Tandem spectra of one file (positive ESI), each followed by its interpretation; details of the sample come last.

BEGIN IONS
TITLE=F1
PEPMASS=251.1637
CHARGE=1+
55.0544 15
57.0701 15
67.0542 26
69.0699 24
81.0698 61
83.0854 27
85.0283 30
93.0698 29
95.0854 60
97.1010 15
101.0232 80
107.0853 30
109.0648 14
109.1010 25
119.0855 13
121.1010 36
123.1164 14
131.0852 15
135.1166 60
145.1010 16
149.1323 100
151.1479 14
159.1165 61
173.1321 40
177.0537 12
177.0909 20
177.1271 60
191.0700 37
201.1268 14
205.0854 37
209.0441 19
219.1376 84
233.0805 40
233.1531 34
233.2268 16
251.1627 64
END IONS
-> The ion is C15H23O3+. tR 0.1 min.
Fragment ions: 55.0544: C4H7+ | 57.0701: C4H9+ | 67.0542: C5H7+ | 69.0699: C5H9+ | 81.0698: C6H9+ | 83.0854: C6H11+ | 85.0283: C4H5O2+ | 93.0698: C7H9+ | 95.0854: C7H11+ | 97.1010: C7H13+ | 101.0232: C4H5O3+ | 107.0853: C8H11+ | 109.0648: C7H9O+ | 109.1010: C8H13+ | 119.0855: C9H11+ | 121.1010: C9H13+ | 123.1164: C9H15+ | 131.0852: C10H11+ | 135.1166: C10H15+ | 145.1010: C11H13+ | 149.1323: C11H17+ | 151.1479: C11H19+ | 159.1165: C12H15+ | 173.1321: C13H17+ | 177.0909: C11H13O2+ | 177.1271: C12H17O+ | 201.1268: C14H17O+ | 219.1376: C14H19O2+ | 233.1531: C15H21O2+ | 251.1627: precursor

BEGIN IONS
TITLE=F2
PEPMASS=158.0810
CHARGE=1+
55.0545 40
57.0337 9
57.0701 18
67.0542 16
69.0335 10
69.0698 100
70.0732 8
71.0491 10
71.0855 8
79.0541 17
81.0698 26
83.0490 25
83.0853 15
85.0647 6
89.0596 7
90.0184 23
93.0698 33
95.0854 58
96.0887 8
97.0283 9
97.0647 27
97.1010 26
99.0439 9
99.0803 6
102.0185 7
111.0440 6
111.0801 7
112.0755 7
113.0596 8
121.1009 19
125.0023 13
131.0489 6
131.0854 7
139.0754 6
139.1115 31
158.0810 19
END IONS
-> The ion is C7H12NO3+. tR 0.2 min.
Fragment ions: 55.0545: C4H7+ | 57.0337: C3H5O+ | 57.0701: C4H9+ | 67.0542: C5H7+ | 69.0335: C4H5O+ | 69.0698: C5H9+ | 71.0491: C4H7O+ | 71.0855: C5H11+ | 79.0541: C6H7+ | 81.0698: C6H9+ | 83.0490: C5H7O+ | 83.0853: C6H11+ | 85.0647: C5H9O+ | 89.0596: C4H9O2+ | 90.0184: C2H4NO3+ | 97.0283: C5H5O2+ | 97.0647: C6H9O+ | 99.0439: C5H7O2+ | 99.0803: C6H11O+ | 102.0185: C3H4NO3+ | 111.0440: C6H7O2+ | 112.0755: C6H10NO+ | 113.0596: C6H9O2+ | 158.0810: precursor

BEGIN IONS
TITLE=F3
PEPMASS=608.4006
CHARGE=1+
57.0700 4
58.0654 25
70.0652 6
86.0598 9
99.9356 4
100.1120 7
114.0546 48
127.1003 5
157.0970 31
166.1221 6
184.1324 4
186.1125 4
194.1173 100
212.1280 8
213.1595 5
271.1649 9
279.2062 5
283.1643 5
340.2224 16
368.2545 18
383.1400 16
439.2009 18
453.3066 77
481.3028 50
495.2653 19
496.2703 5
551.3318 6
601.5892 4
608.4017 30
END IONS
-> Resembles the [M+H]+ spectrum of Destruxin B (CCC(C)C1NC(=O)C2CCCN2C(=O)C(CC(C)C)OC(=O)CCNC(=O)C(C)N(C)C(=O)C(C(C)C)N(C)C1=O, m/z 594.3861); the precursor differs by +CH2. Formula C31H53N5O7, [M+H]+. The scaffold is a hypothesis. tR 0.2 min.
Fragment ions: 58.0654: C3H8N+ | 70.0652: C4H8N+ | 86.0598: C4H8NO+ | 100.1120: C6H14N+ | 114.0546: C5H8NO2+ | 157.0970: C7H13N2O2+ | 166.1221: C10H16NO+ | 184.1324: C10H18NO2+ | 186.1125: C9H16NO3+ | 194.1173: C11H16NO2+ | 212.1280: C11H18NO3+ | 213.1595: C11H21N2O2+ | 271.1649: C13H23N2O4+ | 340.2224: C17H30N3O4+ | 368.2545: C19H34N3O4+ | 453.3066: C23H41N4O5+ | 608.4017: precursor

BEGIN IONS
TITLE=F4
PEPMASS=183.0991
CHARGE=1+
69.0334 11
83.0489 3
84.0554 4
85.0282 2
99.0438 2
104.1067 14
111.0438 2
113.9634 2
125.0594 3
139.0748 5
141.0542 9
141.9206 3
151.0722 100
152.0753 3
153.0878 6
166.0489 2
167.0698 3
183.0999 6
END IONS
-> The ion is C6H11N6O+. May be an in-source fragment. tR 0.3 min.
Fragment ions: 84.0554: C3H6N3+ | 183.0999: precursor

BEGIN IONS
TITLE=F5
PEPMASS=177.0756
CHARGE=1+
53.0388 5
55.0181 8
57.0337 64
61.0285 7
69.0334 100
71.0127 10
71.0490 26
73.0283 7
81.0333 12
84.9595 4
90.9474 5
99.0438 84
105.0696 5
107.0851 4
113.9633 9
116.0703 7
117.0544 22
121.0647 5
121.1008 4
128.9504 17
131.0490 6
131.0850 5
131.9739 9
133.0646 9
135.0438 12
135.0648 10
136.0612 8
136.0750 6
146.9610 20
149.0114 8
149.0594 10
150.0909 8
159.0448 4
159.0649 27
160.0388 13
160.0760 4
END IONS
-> C7H13O5+; most likely C7H12O5 as [M+H]+. No structure assigned. tR 0.3 min.
Fragment ions: 53.0388: C4H5+ | 55.0181: C3H3O+ | 57.0337: C3H5O+ | 61.0285: C2H5O2+ | 69.0334: C4H5O+ | 71.0127: C3H3O2+ | 71.0490: C4H7O+ | 73.0283: C3H5O2+ | 81.0333: C5H5O+ | 99.0438: C5H7O2+ | 117.0544: C5H9O3+ | 135.0648: C5H11O4+ | 159.0649: C7H11O4+

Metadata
Source: Alternaria
Acquired on: Q Exactive
Study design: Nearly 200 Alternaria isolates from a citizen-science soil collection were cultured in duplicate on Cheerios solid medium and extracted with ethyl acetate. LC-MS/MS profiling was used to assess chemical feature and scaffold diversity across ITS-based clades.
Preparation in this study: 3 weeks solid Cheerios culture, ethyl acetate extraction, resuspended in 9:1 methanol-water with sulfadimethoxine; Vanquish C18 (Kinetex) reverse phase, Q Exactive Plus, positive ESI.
Time: 3 weeks
Material: fungal culture extract
Extract: ethyl acetate
Method: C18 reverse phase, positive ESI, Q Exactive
Data set: Chemical and Genetic Fungal Diversity
Tags: LCMS, ALTERNARIA
MassIVE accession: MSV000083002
